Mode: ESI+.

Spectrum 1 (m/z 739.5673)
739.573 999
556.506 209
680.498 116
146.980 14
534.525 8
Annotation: C40H81N2NaO6P+; most likely C40H81N2O6P as [M+Na]+. No structure assigned. Likely class: Sphingolipids. (p = 0.97). tR 351 s.
Assigned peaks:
- 739.573 C40H81N2NaO6P+ (precursor)
- 680.498 C37H72NNaO6P+ (C3H9N lost)

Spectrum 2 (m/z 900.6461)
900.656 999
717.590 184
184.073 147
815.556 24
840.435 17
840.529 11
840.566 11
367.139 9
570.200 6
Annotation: Formula only (level 4): ion C53H91NO8P+; adduct uncertain. tR 376 s.
Assigned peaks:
- 815.556 C48H80O8P+ (C5H11N lost)
- 184.073 C5H15NO4P+

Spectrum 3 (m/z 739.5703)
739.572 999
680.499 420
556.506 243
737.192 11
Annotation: C40H81N2NaO6P+; most likely C40H81N2O6P as [M+Na]+. No structure assigned. Likely class: Sphingolipids. (p = 0.97). tR 372 s.
Assigned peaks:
- 739.572 C40H81N2NaO6P+ (precursor)
- 680.499 C37H72NNaO6P+ (C3H9N lost)

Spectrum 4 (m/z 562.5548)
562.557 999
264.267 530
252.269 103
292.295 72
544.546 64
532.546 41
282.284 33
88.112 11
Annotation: Fragments are those of a ceramide. Mass fits Cer 18:1;O2/19:0, C37H73NO3, as [M+H-H2O]+. tR 465 s.
Assigned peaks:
- 562.557 C37H72NO2+ (precursor)
- 532.546 C36H70NO+ (CH2O lost)
- 264.267 C18H34N+
- 252.269 C17H34N+

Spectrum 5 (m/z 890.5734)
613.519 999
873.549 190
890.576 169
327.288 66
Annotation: Ion formula C46H85NO13P+; adduct and structure open. Likely class: Glycerophospholipids. (p = 0.99). tR 335 s.
Assigned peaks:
- 890.576 C46H85NO13P+ (precursor)
- 873.549 C46H82O13P+ (NH3 lost)
- 327.288 C20H39O3+

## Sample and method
Run type: standard
Material: lipid standards
Method: QTOF positive mode
Project: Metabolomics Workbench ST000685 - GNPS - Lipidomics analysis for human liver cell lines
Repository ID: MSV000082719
